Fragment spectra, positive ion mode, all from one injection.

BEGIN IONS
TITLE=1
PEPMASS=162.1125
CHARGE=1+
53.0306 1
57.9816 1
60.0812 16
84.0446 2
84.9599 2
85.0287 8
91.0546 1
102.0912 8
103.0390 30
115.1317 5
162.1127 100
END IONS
Ion formula C7H16NO3+; adduct and structure open. (p = 1.00). Eluted at 0.4 min.
Assigned peaks: m/z 60.0812 C3H10N+; m/z 84.0446 C4H6NO+ (loss of C3H10O2); m/z 85.0287 C4H5O2+ (loss of C3H11NO); m/z 102.0912 C5H12NO+ (loss of C2H4O2); m/z 103.0390 C4H7O3+ (loss of C3H9N); m/z 162.1127 C7H16NO3+ precursor

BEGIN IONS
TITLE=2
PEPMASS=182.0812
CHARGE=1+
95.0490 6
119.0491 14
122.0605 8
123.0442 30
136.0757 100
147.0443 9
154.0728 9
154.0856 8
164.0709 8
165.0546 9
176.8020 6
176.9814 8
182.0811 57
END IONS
Tyrosine, C9H11NO3, [M+H]+, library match (level 2). SMILES NC(Cc1ccc(O)cc1)C(=O)O Isomers are not excluded. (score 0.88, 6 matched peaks). Eluted at 0.5 min.
Assigned peaks: m/z 95.0490 C6H7O+ (loss of C3H5NO2); m/z 119.0491 C8H7O+ (loss of CH5NO2); m/z 123.0442 C7H7O2+ (loss of C2H5NO); m/z 136.0757 C8H10NO+ (loss of CH2O2); m/z 147.0443 C9H7O2+ (loss of H2O + NH3); m/z 165.0546 C9H9O3+ (loss of NH3); m/z 182.0811 C9H12NO3+ precursor

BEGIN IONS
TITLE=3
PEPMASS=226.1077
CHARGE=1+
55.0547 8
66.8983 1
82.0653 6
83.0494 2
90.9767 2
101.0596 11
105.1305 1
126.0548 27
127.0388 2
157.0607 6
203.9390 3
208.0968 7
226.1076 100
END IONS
Tentative composition C11H16NO4+. (p = 0.63). Eluted at 0.7 min.
Candidates for C11H15NO4 [M+H]+, with the chance of each: 0.35 5-(3-hydroxy-2-methyl-4-oxo-1-pyridinyl)pentanoic acid, Cc1c(O)c(=O)ccn1CCCCC(=O)O; 0.65 none of these
Assigned peaks: m/z 55.0547 C4H7+; m/z 82.0653 C5H8N+; m/z 83.0494 C5H7O+; m/z 101.0596 C5H9O2+; m/z 126.0548 C6H8NO2+; m/z 127.0388 C6H7O3+ (loss of C5H9NO); m/z 208.0968 C11H14NO3+ (loss of H2O); m/z 226.1076 C11H16NO4+ precursor

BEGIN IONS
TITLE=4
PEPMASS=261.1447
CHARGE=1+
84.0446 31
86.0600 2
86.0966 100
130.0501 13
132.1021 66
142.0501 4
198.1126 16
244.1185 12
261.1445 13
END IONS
C11H20N2O5, seen as [M+H]+. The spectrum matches gamma-Glutamylleucine, CC(C)CC(NC(=O)CCC(N)C(=O)O)C(=O)O (MSI level 2). No standard was run, so an isomer is possible. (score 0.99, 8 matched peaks). Eluted at 1.0 min.
Assigned peaks: m/z 84.0446 C4H6NO+; m/z 86.0600 C4H8NO+; m/z 86.0966 C5H12N+; m/z 130.0501 C5H8NO3+; m/z 132.1021 C6H14NO2+; m/z 142.0501 C6H8NO3+; m/z 198.1126 C10H16NO3+ (loss of CH5NO2); m/z 244.1185 C11H18NO5+ (loss of NH3); m/z 261.1445 C11H21N2O5+ precursor

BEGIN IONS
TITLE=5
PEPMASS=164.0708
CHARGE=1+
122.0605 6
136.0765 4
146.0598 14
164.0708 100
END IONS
Ion C9H10NO2+, likely [M+H]+ of C9H9NO2; structure open. (p = 0.92). Eluted at 1.3 min.
Candidates for C9H9NO2 [M+H]+, with the chance of each: 0.13 1,6,7,8-tetrahydroquinoline-2,5-dione, O=C1CCCc2[nH]c(=O)ccc21; 0.07 1-(2,3-dihydro-1,3-benzoxazol-4-yl)ethanone, CC(=O)c1cccc2c1NCO2; 0.07 1,2,4,6-tetrahydroquinoline-3,5-dione, O=C1CNC2=C(C1)C(=O)CC=C2; 0.73 none of these
Assigned peaks: m/z 122.0605 C7H8NO+ (loss of C2H2O); m/z 136.0765 C8H10NO+ (loss of CO); m/z 146.0598 C9H8NO+ (loss of H2O); m/z 164.0708 C9H10NO2+ precursor

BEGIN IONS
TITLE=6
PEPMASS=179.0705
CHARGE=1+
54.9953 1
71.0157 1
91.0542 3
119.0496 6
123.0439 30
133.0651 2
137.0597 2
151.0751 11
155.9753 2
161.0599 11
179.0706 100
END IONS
Ion C10H11O3+, likely [M+H]+ of C10H10O3; structure open. (p = 0.94). Eluted at 2.2 min.
Candidates for C10H10O3 [M+H]+, with the chance of each: 0.18 5,6-dihydroxy-2-methyl-2,3-dihydroinden-1-one, CC1Cc2cc(O)c(O)cc2C1=O; 0.04 3-(3,4-dihydroxyphenyl)-2-methylprop-2-enal, CC(C=O)=Cc1ccc(O)c(O)c1; 0.03 6,7-dihydroxy-3,4-dihydro-2H-naphthalen-1-one, O=C1CCCc2cc(O)c(O)cc21; 0.75 none of these
Assigned peaks: m/z 91.0542 C7H7+ (loss of C3H4O3); m/z 119.0496 C8H7O+ (loss of C2H4O2); m/z 123.0439 C7H7O2+ (loss of C3H4O); m/z 133.0651 C9H9O+ (loss of CH2O2); m/z 137.0597 C8H9O2+ (loss of C2H2O); m/z 151.0751 C9H11O2+ (loss of CO); m/z 161.0599 C10H9O2+ (loss of H2O); m/z 179.0706 C10H11O3+ precursor

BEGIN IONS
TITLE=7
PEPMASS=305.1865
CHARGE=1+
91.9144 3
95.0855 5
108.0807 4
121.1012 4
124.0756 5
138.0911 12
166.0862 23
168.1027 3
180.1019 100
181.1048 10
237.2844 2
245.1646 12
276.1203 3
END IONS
Ion formula C17H25N2O3+; adduct and structure open. (p = 0.98). Eluted at 3.3 min.
Assigned peaks: m/z 95.0855 C7H11+; m/z 108.0807 C7H10N+; m/z 124.0756 C7H10NO+; m/z 138.0911 C8H12NO+; m/z 166.0862 C9H12NO2+; m/z 180.1019 C10H14NO2+; m/z 245.1646 C15H21N2O+ (loss of C2H4O2)

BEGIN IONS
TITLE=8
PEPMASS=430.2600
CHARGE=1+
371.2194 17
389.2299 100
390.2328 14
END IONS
Unknown. Eluted at 3.3 min.

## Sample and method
Organism: Rattus norvegicus
Acquired on: Q Exactive
Study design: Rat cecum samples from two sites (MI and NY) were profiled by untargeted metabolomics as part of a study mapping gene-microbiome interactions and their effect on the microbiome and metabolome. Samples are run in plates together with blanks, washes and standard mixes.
This injection: material: cecum; extract: 50% MeOH; method: C18 reverse phase, positive mode, Q Exactive; setting: site NY
Data set: CMI - SEED - Cecum Metabolomics
